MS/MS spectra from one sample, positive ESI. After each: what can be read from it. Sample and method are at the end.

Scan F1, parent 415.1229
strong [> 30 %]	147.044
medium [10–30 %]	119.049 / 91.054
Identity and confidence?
Composition C18H23O11+; not identified further. Confidence 1.00.
Peak formulas, by exact mass: 147.044: C9H7O2+ | 119.049: C8H7O+ | 91.054: C7H7+

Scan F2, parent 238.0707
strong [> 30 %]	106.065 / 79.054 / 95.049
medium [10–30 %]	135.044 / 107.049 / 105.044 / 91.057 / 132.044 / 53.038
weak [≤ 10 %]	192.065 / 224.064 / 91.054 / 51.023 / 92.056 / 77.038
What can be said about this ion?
C11H12NO5+; most likely C11H11NO5 as [M+H]+. No structure assigned. Confidence 1.00.
Peak formulas, by exact mass: 192.065: C10H10NO3+ | 135.044: C8H7O2+ | 132.044: C8H6NO+ | 107.049: C7H7O+ | 106.065: C7H8N+ | 95.049: C6H7O+ | 91.054: C7H7+ | 79.054: C6H7+ | 77.038: C6H5+ | 53.038: C4H5+ | 51.023: C4H3+
Ranked candidates for C11H11NO5 [M+H]+: 3-[[carboxy(phenyl)methyl]amino]-3-oxopropanoic acid, O=C(O)CC(=O)NC(C(=O)O)c1ccccc1: 0.12 | something else: 0.88

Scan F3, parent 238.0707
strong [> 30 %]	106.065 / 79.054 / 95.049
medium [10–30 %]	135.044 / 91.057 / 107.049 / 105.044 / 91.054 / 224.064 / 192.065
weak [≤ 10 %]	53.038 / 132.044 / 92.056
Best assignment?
C11H12NO5+; most likely C11H11NO5 as [M+H]+. No structure assigned. Confidence 1.00.
Peak formulas, by exact mass: 192.065: C10H10NO3+ | 135.044: C8H7O2+ | 132.044: C8H6NO+ | 107.049: C7H7O+ | 106.065: C7H8N+ | 95.049: C6H7O+ | 91.054: C7H7+ | 79.054: C6H7+ | 53.038: C4H5+
Ranked candidates for C11H11NO5 [M+H]+: 3-[[carboxy(phenyl)methyl]amino]-3-oxopropanoic acid, O=C(O)CC(=O)NC(C(=O)O)c1ccccc1: 0.12 | something else: 0.88

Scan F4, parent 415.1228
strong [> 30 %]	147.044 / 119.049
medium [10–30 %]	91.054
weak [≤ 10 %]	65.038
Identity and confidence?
Composition C18H23O11+; not identified further. Confidence 1.00.
Peak formulas, by exact mass: 147.044: C9H7O2+ | 119.049: C8H7O+ | 91.054: C7H7+ | 65.038: C5H5+

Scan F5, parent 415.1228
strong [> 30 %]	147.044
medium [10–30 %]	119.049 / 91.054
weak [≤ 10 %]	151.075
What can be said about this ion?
C18H23O11+; most likely C18H22O11 as [M+H]+. No structure assigned. Confidence 0.99.
Peak formulas, by exact mass: 147.044: C9H7O2+ | 119.049: C8H7O+ | 91.054: C7H7+
Ranked candidates for C18H22O11 [M+H]+: O=C(C=Cc1ccc(OC2OC(C(=O)O)C(O)C(O)C2O)cc1)OCC(O)CO (in silico): 0.13 | something else: 0.87

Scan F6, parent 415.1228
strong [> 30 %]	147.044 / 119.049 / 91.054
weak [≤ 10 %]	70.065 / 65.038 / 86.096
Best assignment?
C18H23O11+; most likely C18H22O11 as [M+H]+. No structure assigned. Confidence 0.99.
Peak formulas, by exact mass: 147.044: C9H7O2+ | 119.049: C8H7O+ | 91.054: C7H7+ | 65.038: C5H5+
Ranked candidates for C18H22O11 [M+H]+: O=C(C=Cc1ccc(OC2OC(C(=O)O)C(O)C(O)C2O)cc1)OCC(O)CO (in silico): 0.13 | something else: 0.87

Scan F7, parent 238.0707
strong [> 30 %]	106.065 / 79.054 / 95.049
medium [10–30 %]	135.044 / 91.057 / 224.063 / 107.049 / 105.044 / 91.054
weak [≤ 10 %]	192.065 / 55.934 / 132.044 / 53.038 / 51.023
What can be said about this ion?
C11H12NO5+; most likely C11H11NO5 as [M+H]+. No structure assigned. Confidence 1.00.
Peak formulas, by exact mass: 192.065: C10H10NO3+ | 135.044: C8H7O2+ | 132.044: C8H6NO+ | 107.049: C7H7O+ | 106.065: C7H8N+ | 95.049: C6H7O+ | 91.054: C7H7+ | 79.054: C6H7+ | 53.038: C4H5+ | 51.023: C4H3+
Ranked candidates for C11H11NO5 [M+H]+: 3-[[carboxy(phenyl)methyl]amino]-3-oxopropanoic acid, O=C(O)CC(=O)NC(C(=O)O)c1ccccc1: 0.12 | something else: 0.88

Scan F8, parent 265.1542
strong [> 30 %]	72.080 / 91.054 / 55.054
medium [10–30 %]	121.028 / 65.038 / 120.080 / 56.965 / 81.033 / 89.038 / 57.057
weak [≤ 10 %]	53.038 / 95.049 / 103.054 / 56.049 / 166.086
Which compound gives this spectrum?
Formula C14H20N2O3, ion [M+H]+. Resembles Valylphenylalanine (CC(C)C(N)C(=O)NC(Cc1ccccc1)C(=O)O) but not peak for peak; possibly an isomer. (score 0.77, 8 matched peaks).
Peak formulas, by exact mass: 166.086: C9H12NO2+ | 120.080: C8H10N+ | 103.054: C8H7+ | 95.049: C6H7O+ | 91.054: C7H7+ | 72.080: C4H10N+ | 55.054: C4H7+ | 53.038: C4H5+

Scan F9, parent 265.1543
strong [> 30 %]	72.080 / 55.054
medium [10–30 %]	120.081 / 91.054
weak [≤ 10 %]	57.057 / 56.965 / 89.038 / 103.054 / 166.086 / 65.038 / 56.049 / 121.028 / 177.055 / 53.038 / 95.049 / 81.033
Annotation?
Tentative: Valylphenylalanine (C14H20N2O3, [M+H]+), N(C(=O)C(N)C(C)C)C(Cc1ccccc1)C(=O)O, or a close isomer. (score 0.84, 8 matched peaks).
Peak formulas, by exact mass: 166.086: C9H12NO2+ | 120.081: C8H10N+ | 103.054: C8H7+ | 95.049: C6H7O+ | 91.054: C7H7+ | 72.080: C4H10N+ | 55.054: C4H7+ | 53.038: C4H5+

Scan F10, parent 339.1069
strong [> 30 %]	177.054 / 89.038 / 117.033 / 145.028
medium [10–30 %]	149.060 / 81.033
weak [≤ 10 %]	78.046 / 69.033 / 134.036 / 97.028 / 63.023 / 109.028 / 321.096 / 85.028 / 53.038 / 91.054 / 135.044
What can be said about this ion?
Composition C16H19O8+; not identified further. Confidence 1.00.
Peak formulas, by exact mass: 321.096: C16H17O7+ | 177.054: C10H9O3+ | 149.060: C9H9O2+ | 145.028: C9H5O2+ | 117.033: C8H5O+ | 109.028: C6H5O2+ | 97.028: C5H5O2+ | 89.038: C7H5+ | 85.028: C4H5O2+ | 81.033: C5H5O+ | 69.033: C4H5O+ | 63.023: C5H3+ | 53.038: C4H5+

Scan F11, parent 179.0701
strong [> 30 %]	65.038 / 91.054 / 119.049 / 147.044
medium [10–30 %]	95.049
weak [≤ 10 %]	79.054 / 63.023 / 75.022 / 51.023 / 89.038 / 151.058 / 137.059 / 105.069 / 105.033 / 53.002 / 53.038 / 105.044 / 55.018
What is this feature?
Composition C10H11O3+; not identified further. Confidence 1.00.
Peak formulas, by exact mass: 147.044: C9H7O2+ | 137.059: C8H9O2+ | 119.049: C8H7O+ | 105.069: C8H9+ | 105.033: C7H5O+ | 95.049: C6H7O+ | 91.054: C7H7+ | 89.038: C7H5+ | 79.054: C6H7+ | 65.038: C5H5+ | 63.023: C5H3+ | 55.018: C3H3O+ | 53.038: C4H5+ | 53.002: C3HO+ | 51.023: C4H3+

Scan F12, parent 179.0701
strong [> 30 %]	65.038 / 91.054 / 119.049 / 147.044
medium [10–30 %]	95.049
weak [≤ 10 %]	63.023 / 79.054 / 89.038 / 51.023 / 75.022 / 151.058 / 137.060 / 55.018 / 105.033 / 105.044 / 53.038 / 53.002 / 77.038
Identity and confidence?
Composition C10H11O3+; not identified further. Confidence 1.00.
Peak formulas, by exact mass: 147.044: C9H7O2+ | 137.060: C8H9O2+ | 119.049: C8H7O+ | 105.033: C7H5O+ | 95.049: C6H7O+ | 91.054: C7H7+ | 89.038: C7H5+ | 79.054: C6H7+ | 77.038: C6H5+ | 65.038: C5H5+ | 63.023: C5H3+ | 55.018: C3H3O+ | 53.038: C4H5+ | 53.002: C3HO+ | 51.023: C4H3+

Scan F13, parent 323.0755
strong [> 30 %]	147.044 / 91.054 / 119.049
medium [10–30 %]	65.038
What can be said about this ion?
Composition C15H15O8+; not identified further. Confidence 0.98.
Peak formulas, by exact mass: 147.044: C9H7O2+ | 119.049: C8H7O+ | 91.054: C7H7+ | 65.038: C5H5+
Ranked candidates for C15H14O8 [M+H]+: O=C(C=Cc1ccc(O)cc1)OC1=C(O)C(C(O)CO)OC1=O: 0.08 | O=C(C=Cc1ccc(O)cc1)OC1=C(O)C(=O)OC1C(O)CO: 0.05 | something else: 0.87

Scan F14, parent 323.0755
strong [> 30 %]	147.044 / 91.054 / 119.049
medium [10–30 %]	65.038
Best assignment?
Composition C15H15O8+; not identified further. Confidence 0.98.
Peak formulas, by exact mass: 147.044: C9H7O2+ | 119.049: C8H7O+ | 91.054: C7H7+ | 65.038: C5H5+
Ranked candidates for C15H14O8 [M+H]+: O=C(C=Cc1ccc(O)cc1)OC1=C(O)C(C(O)CO)OC1=O: 0.08 | O=C(C=Cc1ccc(O)cc1)OC1=C(O)C(=O)OC1C(O)CO: 0.05 | something else: 0.87

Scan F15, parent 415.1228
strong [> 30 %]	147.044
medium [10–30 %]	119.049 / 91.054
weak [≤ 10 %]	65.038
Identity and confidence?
Composition C18H23O11+; not identified further. Confidence 1.00.
Peak formulas, by exact mass: 147.044: C9H7O2+ | 119.049: C8H7O+ | 91.054: C7H7+ | 65.038: C5H5+

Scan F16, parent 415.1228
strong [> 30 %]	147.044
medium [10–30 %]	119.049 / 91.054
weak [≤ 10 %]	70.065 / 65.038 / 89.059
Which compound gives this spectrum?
C18H23O11+; most likely C18H22O11 as [M+H]+. No structure assigned. Confidence 0.99.
Peak formulas, by exact mass: 147.044: C9H7O2+ | 119.049: C8H7O+ | 91.054: C7H7+ | 65.038: C5H5+
Ranked candidates for C18H22O11 [M+H]+: O=C(C=Cc1ccc(OC2OC(C(=O)O)C(O)C(O)C2O)cc1)OCC(O)CO (in silico): 0.13 | something else: 0.87

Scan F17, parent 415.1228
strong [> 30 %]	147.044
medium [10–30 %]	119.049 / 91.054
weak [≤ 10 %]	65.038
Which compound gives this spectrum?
Composition C18H23O11+; not identified further. Confidence 1.00.
Peak formulas, by exact mass: 147.044: C9H7O2+ | 119.049: C8H7O+ | 91.054: C7H7+

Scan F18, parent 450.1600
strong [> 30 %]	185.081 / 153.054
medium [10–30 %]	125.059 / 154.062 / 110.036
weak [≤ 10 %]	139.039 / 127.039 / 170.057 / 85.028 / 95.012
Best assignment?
Composition C18H28NO12+; not identified further. Another ion of the same compound would help confirm this. Confidence 0.93.
Peak formulas, by exact mass: 185.081: C9H13O4+ | 154.062: C8H10O3+• | 153.054: C8H9O3+ | 139.039: C7H7O3+ | 125.059: C7H9O2+ | 110.036: C6H6O2+•

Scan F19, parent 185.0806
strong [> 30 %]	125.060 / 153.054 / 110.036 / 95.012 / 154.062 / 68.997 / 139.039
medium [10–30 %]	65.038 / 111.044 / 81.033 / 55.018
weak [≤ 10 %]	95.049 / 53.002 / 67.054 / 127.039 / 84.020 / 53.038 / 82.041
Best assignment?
Composition C9H13O4+; not identified further. Class: Phenols. Confidence 1.00.
Peak formulas, by exact mass: 154.062: C8H10O3+• | 153.054: C8H9O3+ | 139.039: C7H7O3+ | 127.039: C6H7O3+ | 125.060: C7H9O2+ | 111.044: C6H7O2+ | 110.036: C6H6O2+• | 95.049: C6H7O+ | 95.012: C5H3O2+ | 81.033: C5H5O+ | 68.997: C3HO2+ | 67.054: C5H7+ | 65.038: C5H5+ | 55.018: C3H3O+ | 53.038: C4H5+ | 53.002: C3HO+

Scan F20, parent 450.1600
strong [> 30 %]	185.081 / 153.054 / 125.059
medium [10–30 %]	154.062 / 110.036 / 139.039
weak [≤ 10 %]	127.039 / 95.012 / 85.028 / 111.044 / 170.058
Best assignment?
Composition C18H28NO12+; not identified further. Another ion of the same compound would help confirm this. Confidence 0.92.
Peak formulas, by exact mass: 185.081: C9H13O4+ | 154.062: C8H10O3+• | 153.054: C8H9O3+ | 139.039: C7H7O3+ | 127.039: C6H7O3+ | 125.059: C7H9O2+ | 110.036: C6H6O2+• | 95.012: C5H3O2+

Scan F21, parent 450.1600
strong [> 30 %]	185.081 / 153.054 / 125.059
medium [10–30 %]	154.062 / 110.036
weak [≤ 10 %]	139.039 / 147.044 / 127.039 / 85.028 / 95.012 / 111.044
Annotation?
Composition C18H28NO12+; not identified further. Another ion of the same compound would help confirm this. Confidence 0.92.
Peak formulas, by exact mass: 185.081: C9H13O4+ | 154.062: C8H10O3+• | 153.054: C8H9O3+ | 147.044: C9H7O2+ | 139.039: C7H7O3+ | 127.039: C6H7O3+ | 125.059: C7H9O2+ | 110.036: C6H6O2+•

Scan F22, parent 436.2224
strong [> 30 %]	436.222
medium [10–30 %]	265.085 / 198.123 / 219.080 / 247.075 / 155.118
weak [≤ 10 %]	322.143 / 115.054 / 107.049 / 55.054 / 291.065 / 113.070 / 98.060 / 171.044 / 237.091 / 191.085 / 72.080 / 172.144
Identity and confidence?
C25H30N3O4+; most likely C25H29N3O4 as [M+H]+. No structure assigned. Confidence 0.96.
Peak formulas, by exact mass: 436.222: C25H30N3O4+ precursor | 322.143: C20H20NO3+ | 291.065: C18H11O4+ | 265.085: C17H13O3+ | 247.075: C17H11O2+ | 237.091: C16H13O2+ | 219.080: C16H11O+ | 198.123: C9H16N3O2+ | 191.085: C15H11+ | 172.144: C8H18N3O+ | 171.044: C11H7O2+ | 155.118: C8H15N2O+ | 115.054: C9H7+ | 113.070: C5H9N2O+ | 107.049: C7H7O+ | 98.060: C5H8NO+ | 72.080: C4H10N+ | 55.054: C4H7+

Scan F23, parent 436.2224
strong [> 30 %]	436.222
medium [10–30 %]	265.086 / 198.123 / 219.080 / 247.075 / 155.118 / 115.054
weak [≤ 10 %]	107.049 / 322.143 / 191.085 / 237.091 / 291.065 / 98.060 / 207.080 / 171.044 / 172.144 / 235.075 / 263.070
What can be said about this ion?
C25H30N3O4+; most likely C25H29N3O4 as [M+H]+. No structure assigned. Confidence 0.96.
Peak formulas, by exact mass: 436.222: C25H30N3O4+ precursor | 322.143: C20H20NO3+ | 291.065: C18H11O4+ | 265.086: C17H13O3+ | 263.070: C17H11O3+ | 247.075: C17H11O2+ | 237.091: C16H13O2+ | 235.075: C16H11O2+ | 219.080: C16H11O+ | 207.080: C15H11O+ | 198.123: C9H16N3O2+ | 191.085: C15H11+ | 172.144: C8H18N3O+ | 171.044: C11H7O2+ | 155.118: C8H15N2O+ | 115.054: C9H7+ | 107.049: C7H7O+ | 98.060: C5H8NO+

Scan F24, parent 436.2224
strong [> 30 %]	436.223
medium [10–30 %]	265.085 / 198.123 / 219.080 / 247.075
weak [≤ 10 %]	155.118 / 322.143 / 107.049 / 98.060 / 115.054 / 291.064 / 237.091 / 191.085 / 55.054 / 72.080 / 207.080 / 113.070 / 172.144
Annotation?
C25H30N3O4+; most likely C25H29N3O4 as [M+H]+. No structure assigned. Confidence 0.96.
Peak formulas, by exact mass: 436.223: C25H30N3O4+ precursor | 322.143: C20H20NO3+ | 291.064: C18H11O4+ | 265.085: C17H13O3+ | 247.075: C17H11O2+ | 237.091: C16H13O2+ | 219.080: C16H11O+ | 207.080: C15H11O+ | 198.123: C9H16N3O2+ | 191.085: C15H11+ | 172.144: C8H18N3O+ | 155.118: C8H15N2O+ | 115.054: C9H7+ | 113.070: C5H9N2O+ | 107.049: C7H7O+ | 98.060: C5H8NO+ | 72.080: C4H10N+ | 55.054: C4H7+

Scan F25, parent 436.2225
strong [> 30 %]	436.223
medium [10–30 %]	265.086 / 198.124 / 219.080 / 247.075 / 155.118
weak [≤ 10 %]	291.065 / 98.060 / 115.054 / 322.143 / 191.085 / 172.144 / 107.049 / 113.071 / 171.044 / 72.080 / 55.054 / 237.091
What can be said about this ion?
C25H30N3O4+; most likely C25H29N3O4 as [M+H]+. No structure assigned. Confidence 0.96.
Peak formulas, by exact mass: 436.223: C25H30N3O4+ precursor | 322.143: C20H20NO3+ | 291.065: C18H11O4+ | 265.086: C17H13O3+ | 247.075: C17H11O2+ | 237.091: C16H13O2+ | 219.080: C16H11O+ | 198.124: C9H16N3O2+ | 191.085: C15H11+ | 172.144: C8H18N3O+ | 171.044: C11H7O2+ | 155.118: C8H15N2O+ | 115.054: C9H7+ | 113.071: C5H9N2O+ | 107.049: C7H7O+ | 98.060: C5H8NO+ | 72.080: C4H10N+ | 55.054: C4H7+

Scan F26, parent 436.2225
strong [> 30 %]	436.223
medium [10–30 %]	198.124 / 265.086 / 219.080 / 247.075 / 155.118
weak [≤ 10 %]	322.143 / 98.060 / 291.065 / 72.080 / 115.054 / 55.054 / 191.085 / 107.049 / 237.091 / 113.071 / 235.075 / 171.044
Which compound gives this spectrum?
C25H30N3O4+; most likely C25H29N3O4 as [M+H]+. No structure assigned. Confidence 0.96.
Peak formulas, by exact mass: 436.223: C25H30N3O4+ precursor | 322.143: C20H20NO3+ | 291.065: C18H11O4+ | 265.086: C17H13O3+ | 247.075: C17H11O2+ | 237.091: C16H13O2+ | 235.075: C16H11O2+ | 219.080: C16H11O+ | 198.124: C9H16N3O2+ | 191.085: C15H11+ | 171.044: C11H7O2+ | 155.118: C8H15N2O+ | 115.054: C9H7+ | 113.071: C5H9N2O+ | 107.049: C7H7O+ | 98.060: C5H8NO+ | 72.080: C4H10N+ | 55.054: C4H7+

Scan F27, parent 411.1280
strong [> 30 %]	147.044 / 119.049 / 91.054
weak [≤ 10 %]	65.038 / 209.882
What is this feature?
Composition C19H23O10+; not identified further. Confidence 0.95.
Peak formulas, by exact mass: 147.044: C9H7O2+ | 119.049: C8H7O+ | 91.054: C7H7+ | 65.038: C5H5+

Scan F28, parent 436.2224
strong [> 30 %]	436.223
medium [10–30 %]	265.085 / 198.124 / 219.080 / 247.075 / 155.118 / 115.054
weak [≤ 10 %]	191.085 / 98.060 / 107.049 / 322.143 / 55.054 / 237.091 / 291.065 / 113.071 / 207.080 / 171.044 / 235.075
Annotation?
C25H30N3O4+; most likely C25H29N3O4 as [M+H]+. No structure assigned. Confidence 0.96.
Peak formulas, by exact mass: 436.223: C25H30N3O4+ precursor | 322.143: C20H20NO3+ | 291.065: C18H11O4+ | 265.085: C17H13O3+ | 247.075: C17H11O2+ | 237.091: C16H13O2+ | 235.075: C16H11O2+ | 219.080: C16H11O+ | 207.080: C15H11O+ | 198.124: C9H16N3O2+ | 191.085: C15H11+ | 171.044: C11H7O2+ | 155.118: C8H15N2O+ | 115.054: C9H7+ | 113.071: C5H9N2O+ | 107.049: C7H7O+ | 98.060: C5H8NO+ | 55.054: C4H7+

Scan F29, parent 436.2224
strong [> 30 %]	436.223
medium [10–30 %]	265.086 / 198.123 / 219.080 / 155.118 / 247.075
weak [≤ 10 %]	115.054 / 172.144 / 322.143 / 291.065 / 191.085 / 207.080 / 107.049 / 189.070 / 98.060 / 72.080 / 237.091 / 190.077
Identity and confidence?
C25H30N3O4+; most likely C25H29N3O4 as [M+H]+. No structure assigned. Confidence 0.96.
Peak formulas, by exact mass: 436.223: C25H30N3O4+ precursor | 322.143: C20H20NO3+ | 291.065: C18H11O4+ | 265.086: C17H13O3+ | 247.075: C17H11O2+ | 237.091: C16H13O2+ | 219.080: C16H11O+ | 207.080: C15H11O+ | 198.123: C9H16N3O2+ | 191.085: C15H11+ | 190.077: C15H10+• | 189.070: C15H9+ | 172.144: C8H18N3O+ | 155.118: C8H15N2O+ | 115.054: C9H7+ | 107.049: C7H7O+ | 98.060: C5H8NO+ | 72.080: C4H10N+
